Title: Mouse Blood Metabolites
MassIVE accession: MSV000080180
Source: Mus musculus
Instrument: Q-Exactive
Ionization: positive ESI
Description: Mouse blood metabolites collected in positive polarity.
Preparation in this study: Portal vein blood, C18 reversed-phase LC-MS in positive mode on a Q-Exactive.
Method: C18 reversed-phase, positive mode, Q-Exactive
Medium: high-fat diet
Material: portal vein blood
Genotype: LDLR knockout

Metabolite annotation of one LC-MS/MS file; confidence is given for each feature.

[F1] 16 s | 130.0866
(84.0809 999) [C5H10N+ (loss of CH2O2)] (84.0445 501) [C4H6NO+ (loss of C2H6O)] (130.0865 452) [C6H12NO2+ precursor] (85.0842 64) (86.0965 42) [C5H12N+ (loss of CO2)] (72.9374 37) (113.9638 36) (85.0285 36) (125.9612 30) (85.0477 29) (122.0193 29) (56.9653 28) (86.0601 26) (98.9754 25) (116.9860 21) (73.0286 21)
Call: Composition C6H12NO2+; not identified further. Possibly formed in the source. (p = 1.00)

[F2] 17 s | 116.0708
(70.0654 999) [C4H8N+ (loss of CH2O2)] (116.0708 316) [C5H10NO2+ precursor] (72.0810 184) [C4H10N+ (loss of CO2)] (71.0687 53) (74.0239 23)
Call: Composition C5H10NO2+; not identified further. Likely class: Carboxylic acids and derivatives. Possibly formed in the source. (p = 1.00)

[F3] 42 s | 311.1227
(136.0760 999) [C8H10NO+] (165.0548 798) [C9H9O3+] (182.0815 677) [C9H12NO3+] (84.0445 314) [C4H6NO+] (70.0655 258) (213.1267 181) (123.0442 162) [C7H7O2+] (130.0499 152) [C5H8NO3+] (174.9453 142) (202.0894 130) (112.8971 120) (86.0972 105) (166.0605 103) (156.9365 97) (147.0462 95) (216.9587 95) (164.9324 94) (196.8812 93) (180.0905 86) (248.0952 84) (137.0810 83) (212.9563 81) (119.0505 77) (232.1421 66) (183.0873 48) (126.0565 47) (215.1410 47) (84.0813 41)
Call: Level 3: C14H18N2O6 | [M+H]+ | Glutamyltyrosine or isomer | NC(CCC(=O)NC(Cc1ccc(O)cc1)C(=O)O)C(=O)O. Compound class: Organic acids and derivatives / Carboxylic acids and derivatives.

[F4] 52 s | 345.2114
(72.0810 999) [C4H10N+] (129.1024 394) [C6H13N2O+] (189.1236 392) [C8H17N2O3+] (157.0973 216) [C7H13N2O2+] (256.1696 72) (190.1300 58) (211.1469 58) (73.0849 54) (70.0658 30) (86.0972 26) (294.9326 24) (214.9655 24) (55.0549 20)
Call: Likely formula C15H28N4O5 ([M+H]+, ion C15H29N4O5+). Likely class: Polypeptides. (p = 0.99).
Possible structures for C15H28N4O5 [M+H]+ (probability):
CC(NC(=O)C(NC(=O)C(NC(=O)CN)C(C)C)C(C)C)C(=O)O (in silico) 0.10
other 0.90

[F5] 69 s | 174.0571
(104.0529 999) [C4H10NS+ (loss of C3H2O2)] (70.0655 824) [C4H8N+] (116.0707 718) [C5H10NO2+ (loss of C2H2S)] (60.0561 604) (61.0111 568) [C2H5S+] (56.0499 556) [C3H6N+] (146.0604 529) (151.9381 461) (125.0027 450) (130.0670 416) (150.0148 408) (86.0060 353) [C3H4NS+ (loss of C4H8O2)] (158.0605 296) (128.0168 293) [C5H6NOS+ (loss of C2H6O)] (75.0265 276) [C3H7S+ (loss of C4H5NO2)] (158.0927 260) (174.0576 230) [C7H12NO2S+ precursor] (122.0208 226) (98.0611 214) [C5H8NO+ (loss of C2H4OS)] (157.0782 213) (84.9606 206) (149.9426 202) (132.0463 184) (56.9657 177) (106.9931 169) (118.0668 168) (165.0092 168) (132.0132 165)
Call: Composition C7H12NO2S+; not identified further. (p = 0.91)

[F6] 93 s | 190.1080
(144.1021 999) [C7H14NO2+ (loss of CH2O2)] (72.0810 889) [C4H10N+] (167.9795 485) (105.9631 311) (139.9825 296) (162.0551 233) (146.0603 201) (116.9663 176) (121.9664 111) (149.9550 109) (59.0496 100) [C3H7O+] (167.9650 92) (146.0275 86) (118.0865 76) [C5H12NO2+ (loss of C3H4O2)] (145.1059 74) (123.9663 58) (133.0668 56) (73.0852 49) (168.9803 46) (167.9544 36) (166.9823 32) (75.0448 22) (55.0549 20)
Call: Composition C8H16NO4+; not identified further. (p = 1.00)

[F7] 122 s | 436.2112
(162.0219 999) [C5H8NO3S+] (69.0702 283) [C5H9+] (290.1414 254) [C13H24NO4S+] (187.1154 236) [C10H19OS+] (144.0114 191) [C5H6NO2S+] (116.0166 191) [C4H6NOS+] (361.1786 97) [C16H29N2O5S+ (loss of C2H5NO2)] (111.1169 91) [C8H15+] (307.1674 89) [C13H27N2O4S+] (163.0255 70) (291.1447 55) (86.0965 48) [C5H12N+] (84.0445 45) [C4H6NO+] (130.0501 41) [C5H8NO3+] (188.1210 36) (70.0660 34) (164.0197 33) (184.0759 30) (129.0677 30) (129.1039 28) (84.0816 25) (60.0453 25) (308.1744 22) (362.1859 21) (204.1435 21) (129.1286 20)
Call: Likely formula C18H33N3O7S ([M+H]+, ion C18H34N3O7S+). (p = 0.97).
Possible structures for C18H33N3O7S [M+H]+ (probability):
NC(CCC(=O)NC(CSCCCCCCCCO)C(=O)NCC(=O)O)C(=O)O (in silico) 0.15
CCCCCC(CCO)SCC(NC(=O)CCC(N)C(=O)O)C(=O)NCC(=O)O (in silico) 0.03
other 0.82

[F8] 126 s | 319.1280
(255.1125 999) [C15H15N2O2+ (loss of CH2O2 + H2O)] (283.1071 885) [C16H15N2O3+ (loss of 2 H2O)] (301.1184 562) [C16H17N2O4+ (loss of H2O)] (256.1006 525) (241.0974 495) [C14H13N2O2+ (loss of C2H6O3)] (302.1034 215) [C16H16NO5+ (loss of NH3)] (257.1032 149) (284.1152 138) [C16H16N2O3+•] (84.0452 82) [C4H6NO+] (227.1200 81) (102.0010 63) (70.0657 63) [C4H8N+] (60.0175 48)
Call: Likely formula C16H18N2O5 ([M+H]+, ion C16H19N2O5+). (p = 0.87).
Possible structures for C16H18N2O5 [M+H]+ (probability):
C=CC1=C(C)C(=O)NC1=CC1(O)NC(=O)C(CCC(=O)O)=C1C 0.16
C=CC1=C(C)C(=O)NC1(O)C=C1NC(=O)C(CCC(=O)O)=C1C 0.15
C=CC1=C(C)C(O)(C=C2NC(=O)C(CCC(=O)O)=C2C)NC1=O 0.12
C=CC1=C(C)C(=CC2(O)NC(=O)C(CCC(=O)O)=C2C)NC1=O 0.12
other 0.45

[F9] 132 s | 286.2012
(85.0285 999) [C4H5O2+] (286.2010 356) [C15H28NO4+ precursor] (60.0817 136) [C3H10N+] (227.1310 122) (125.0974 77) (105.0555 28) (269.1932 25) (86.0326 25) (107.0867 23)
Call: Composition C15H28NO4+; not identified further. Likely class: Fatty Acyls. (p = 1.00)

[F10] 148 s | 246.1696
(109.1013 999) [C8H13+] (197.1175 893) [C11H17O3+ (loss of CH7NO)] (127.1119 818) [C8H15O+] (124.0871 507) (179.1068 459) [C11H15O2+ (loss of CH9NO2)] (88.0757 284) (123.1169 277) [C9H15+] (211.1330 261) [C12H19O3+ (loss of H2O + NH3)] (173.1174 249) [C9H17O3+ (loss of C3H7NO)] (106.0863 209) (228.2321 205) (137.0963 148) [C9H13O+] (155.1069 118) [C9H15O2+ (loss of C3H9NO2)] (198.1207 109) (161.0984 102) (128.1152 88) (102.0924 74) (70.0659 71) (151.1135 69) (110.1057 68) (180.1131 66) (153.1296 58) (57.0707 58) [C4H9+] (95.0499 55) [C6H7O+] (119.0868 54) (231.1442 30) (133.1031 29) (183.1396 29)
Call: Composition C12H24NO4+; not identified further. (p = 1.00)

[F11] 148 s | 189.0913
(107.0492 999) [C7H7O+ (loss of C5H6O)] (189.0912 572) [C12H13O2+ precursor] (105.9631 490) (105.0337 476) [C7H5O+ (loss of C5H8O)] (161.0961 451) [C11H13O+ (loss of CO)] (171.0805 292) [C12H11O+ (loss of H2O)] (133.1016 256) [C10H13+ (loss of C2O2)] (145.0649 215) [C10H9O+ (loss of C2H4O)] (91.0553 207) [C7H7+ (loss of C5H6O2)] (143.0858 200) [C11H11+ (loss of CH2O2)] (167.9798 196) (173.0862 182) (67.0545 172) [C5H7+] (95.0501 172) [C6H7O+ (loss of C6H6O)] (121.9679 165) (117.0701 152) [C9H9+ (loss of C3H4O2)] (105.0700 152) [C8H9+ (loss of C4H4O2)] (133.0652 135) [C9H9O+ (loss of C3H4O)] (139.9823 133) (149.9529 132) (167.9653 129) (121.0298 93) (167.9529 90) (119.0874 84) (147.0824 76) (162.1022 75) (130.0882 71) (55.0187 70) [C3H3O+]
Call: Composition C12H13O2+; not identified further. (p = 0.99)

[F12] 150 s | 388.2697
(99.0805 999) [C6H11O+] (335.2205 815) [C20H31O4+ (loss of 2 H2O + NH3)] (71.0857 753) [C5H11+] (139.1119 684) [C9H15O+] (161.0961 588) [C11H13O+] (317.2111 559) [C20H29O3+ (loss of H9NO3)] (117.0714 450) (299.2006 380) [C20H27O2+ (loss of H11NO4)] (201.1281 356) [C14H17O+] (119.0860 337) [C9H11+] (81.0700 332) [C6H9+] (133.1032 330) (157.1030 316) (93.0708 312) [C7H9+] (151.1139 296) (336.2314 292) [C20H32O4+•] (69.0708 288) [C5H9+] (185.0991 288) (131.0873 284) (203.1100 281) (95.0865 275) [C7H11+] (129.0715 272) (91.0552 271) [C7H7+] (143.0875 267) (67.0551 256) [C5H7+] (105.0710 249) [C8H9+] (183.1201 249) (79.0550 231) [C6H7+]
Call: Likely formula C20H34O6 ([M+NH4]+, ion C20H38NO6+). Likely class: Fatty Acyls. (p = 0.92).
Possible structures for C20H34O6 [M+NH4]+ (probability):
CCCCCC(=O)CCC1OC(O)CC(O)C1CC=CCCCC(=O)O 0.15
CCCCCC1OC(C(O)C=CC(O)CC=CCCCC(=O)O)CC1O 0.05
CCCCCC(O)C1CC(O)C(C=CC(O)CC=CCCCC(=O)O)O1 0.04
other 0.76
